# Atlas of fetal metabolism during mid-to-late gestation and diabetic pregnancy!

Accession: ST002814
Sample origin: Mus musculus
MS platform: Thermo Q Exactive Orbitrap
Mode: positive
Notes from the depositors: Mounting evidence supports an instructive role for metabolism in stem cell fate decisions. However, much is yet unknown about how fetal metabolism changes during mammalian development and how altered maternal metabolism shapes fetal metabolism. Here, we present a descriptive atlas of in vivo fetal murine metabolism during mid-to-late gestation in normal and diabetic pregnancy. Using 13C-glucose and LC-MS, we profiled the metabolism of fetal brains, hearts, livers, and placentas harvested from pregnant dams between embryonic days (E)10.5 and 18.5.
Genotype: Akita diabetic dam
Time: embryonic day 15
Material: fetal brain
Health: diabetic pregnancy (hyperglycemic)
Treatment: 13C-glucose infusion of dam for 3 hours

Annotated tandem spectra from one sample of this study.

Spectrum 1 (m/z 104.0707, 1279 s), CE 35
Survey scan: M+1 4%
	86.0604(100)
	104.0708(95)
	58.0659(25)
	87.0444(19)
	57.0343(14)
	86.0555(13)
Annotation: The ion is C4H10NO2+.
Possible structures for C4H9NO2 [M+H]+ (probability): 3-aminoisobutanoic acid, CC(CN)C(=O)O 0.06; 1-amino-1-hydroxybutan-2-one, CCC(=O)C(N)O 0.03; 4-amino-3-hydroxybutan-2-one, CC(=O)C(O)CN 0.03; none of these 0.88
Fragment ions: 57.0343 = C3H5O+ (CH5NO lost); 58.0659 = C3H8N+ (CH2O2 lost); 86.0604 = C4H8NO+ (H2O lost); 87.0444 = C4H7O2+ (NH3 lost); 104.0708 = C4H10NO2+ (precursor)

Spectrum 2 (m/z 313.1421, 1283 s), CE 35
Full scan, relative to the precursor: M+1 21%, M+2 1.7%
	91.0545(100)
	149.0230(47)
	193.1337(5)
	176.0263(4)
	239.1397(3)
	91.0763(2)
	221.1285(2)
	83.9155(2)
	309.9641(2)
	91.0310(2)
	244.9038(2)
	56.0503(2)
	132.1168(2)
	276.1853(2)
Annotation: Not annotated.

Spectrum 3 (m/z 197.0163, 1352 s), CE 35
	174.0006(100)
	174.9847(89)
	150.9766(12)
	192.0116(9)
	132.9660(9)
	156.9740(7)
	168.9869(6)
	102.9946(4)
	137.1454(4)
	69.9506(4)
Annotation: No confident match or formula.

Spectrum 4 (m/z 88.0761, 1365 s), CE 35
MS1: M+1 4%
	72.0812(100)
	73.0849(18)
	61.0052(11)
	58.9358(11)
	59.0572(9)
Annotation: Not annotated.

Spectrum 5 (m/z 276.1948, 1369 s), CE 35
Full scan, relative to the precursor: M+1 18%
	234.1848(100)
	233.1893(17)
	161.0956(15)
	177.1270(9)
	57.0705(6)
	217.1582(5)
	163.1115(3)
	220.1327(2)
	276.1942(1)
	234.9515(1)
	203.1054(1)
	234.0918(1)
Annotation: The ion is C17H26NO2+.
Possible structures for C17H25NO2 [M+H]+ (probability): CC(C)(C)c1cc(C2CC(=O)N2)cc(C(C)(C)C)c1O (in silico) 0.10; 3-(3,5-ditert-butyl-2-hydroxyphenyl)prop-2-enamide, CC(C)(C)c1cc(C=CC(N)=O)c(O)c(C(C)(C)C)c1 0.03; none of these 0.87
Fragment ions: 57.0705 = C4H9+; 161.0956 = C11H13O+; 177.1270 = C12H17O+ (C5H9NO lost); 217.1582 = C15H21O+ (C2H5NO lost); 233.1893 = C16H25O+ (HNCO lost); 234.1848 = C15H24NO+ (C2H2O lost); 276.1942 = C17H26NO2+ (precursor)

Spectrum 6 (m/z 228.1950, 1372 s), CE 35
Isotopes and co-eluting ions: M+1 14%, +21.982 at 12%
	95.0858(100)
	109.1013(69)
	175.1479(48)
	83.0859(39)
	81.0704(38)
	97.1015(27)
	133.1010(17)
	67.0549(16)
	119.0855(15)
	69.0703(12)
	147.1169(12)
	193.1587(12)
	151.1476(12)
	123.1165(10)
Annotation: The ion is C13H26NO2+. Likely class: Fatty Acyls.
Fragment ions: 67.0549 = C5H7+; 69.0703 = C5H9+; 81.0704 = C6H9+; 83.0859 = C6H11+; 95.0858 = C7H11+; 97.1015 = C7H13+; 109.1013 = C8H13+; 119.0855 = C9H11+; 123.1165 = C9H15+; 133.1010 = C10H13+ (C3H13NO2 lost); 147.1169 = C11H15+ (C2H11NO2 lost); 151.1476 = C11H19+ (C2H7NO2 lost); 175.1479 = C13H19+ (2 H2O + NH3 lost); 193.1587 = C13H21O+ (H2O + NH3 lost)

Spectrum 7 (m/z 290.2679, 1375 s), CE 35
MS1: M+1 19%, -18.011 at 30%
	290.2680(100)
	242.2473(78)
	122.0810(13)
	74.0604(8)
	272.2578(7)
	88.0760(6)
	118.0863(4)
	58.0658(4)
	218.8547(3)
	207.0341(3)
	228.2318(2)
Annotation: Likely formula C16H35NO3 ([M+H]+, ion C16H36NO3+).
Possible structures for C16H35NO3 [M+H]+ (probability): N,N-bis(2-hydroxyethyl)dodecan-1-amine oxide, CCCCCCCCCCCC[N+]([O-])(CCO)CCO 0.49; none of these 0.51
Fragment ions: 58.0658 = C3H8N+; 74.0604 = C3H8NO+; 88.0760 = C4H10NO+; 118.0863 = C5H12NO2+; 122.0810 = C4H12NO3+; 242.2473 = C15H32NO+ (CH4O2 lost); 272.2578 = C16H34NO2+ (H2O lost); 290.2680 = C16H36NO3+ (precursor)

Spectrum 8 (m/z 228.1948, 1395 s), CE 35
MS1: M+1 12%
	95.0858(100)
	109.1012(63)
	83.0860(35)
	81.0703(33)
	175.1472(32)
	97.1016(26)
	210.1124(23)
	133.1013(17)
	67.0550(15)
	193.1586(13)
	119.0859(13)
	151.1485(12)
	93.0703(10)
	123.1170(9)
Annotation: The ion is C13H26NO2+.
Fragment ions: 67.0550 = C5H7+; 81.0703 = C6H9+; 83.0860 = C6H11+; 93.0703 = C7H9+; 95.0858 = C7H11+; 97.1016 = C7H13+; 109.1012 = C8H13+; 119.0859 = C9H11+; 123.1170 = C9H15+; 133.1013 = C10H13+ (C3H13NO2 lost); 151.1485 = C11H19+ (C2H7NO2 lost); 175.1472 = C13H19+ (2 H2O + NH3 lost); 193.1586 = C13H21O+ (H2O + NH3 lost)

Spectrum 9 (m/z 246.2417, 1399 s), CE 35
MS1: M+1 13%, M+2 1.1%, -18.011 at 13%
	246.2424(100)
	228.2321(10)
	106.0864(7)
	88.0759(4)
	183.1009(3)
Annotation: The ion is C14H32NO2+.
Possible structures for C14H28O2 [M+NH4]+ (probability): Myristic acid, CCCCCCCCCCCCCC(=O)O 0.30; none of these 0.70
Fragment ions: 88.0759 = C4H10NO+; 106.0864 = C4H12NO2+; 228.2321 = C14H30NO+ (H2O lost); 246.2424 = C14H32NO2+ (precursor)

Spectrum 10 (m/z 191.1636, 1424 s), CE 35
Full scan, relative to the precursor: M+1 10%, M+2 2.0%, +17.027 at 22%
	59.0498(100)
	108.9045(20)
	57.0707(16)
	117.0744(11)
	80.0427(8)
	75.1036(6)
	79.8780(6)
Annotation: Likely formula C10H22O3 ([M+H]+, ion C10H23O3+).
Possible structures for C10H22O3 [M+H]+ (probability): 1-(1-butoxypropan-2-yloxy)propan-2-ol, CCCCOCC(C)OCC(C)O 0.19; 2-(2-butoxypropoxy)propan-1-ol, CCCCOC(C)COC(C)CO 0.03; none of these 0.78
Fragment ions: 57.0707 = C4H9+; 59.0498 = C3H7O+

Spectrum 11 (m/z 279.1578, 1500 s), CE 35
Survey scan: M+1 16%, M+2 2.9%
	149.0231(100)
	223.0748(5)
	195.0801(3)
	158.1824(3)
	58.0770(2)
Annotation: The ion is C16H23O4+. Likely class: Benzene and substituted derivatives.
Possible structures for C16H22O4 [M+H]+ (probability): Diisobutyl phthalate, CC(C)COC(=O)c1ccccc1C(=O)OCC(C)C 0.30; Dibutyl phthalate, CCCCOC(=O)c1ccccc1C(=O)OCCCC 0.06; 2-Methyl butyl propyl phthalate, CCCOC(=O)c1ccccc1C(=O)OCC(C)CC 0.03; none of these 0.61
Fragment ions: 149.0231 = C8H5O3+

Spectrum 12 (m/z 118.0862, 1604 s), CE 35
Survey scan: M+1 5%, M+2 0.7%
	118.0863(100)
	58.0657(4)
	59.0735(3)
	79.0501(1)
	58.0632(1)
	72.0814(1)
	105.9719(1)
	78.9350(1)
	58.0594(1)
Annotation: The ion is C5H12NO2+.
Fragment ions: 58.0657 = C3H8N+ (C2H4O2 lost); 72.0814 = C4H10N+ (CH2O2 lost); 118.0863 = C5H12NO2+ (precursor)
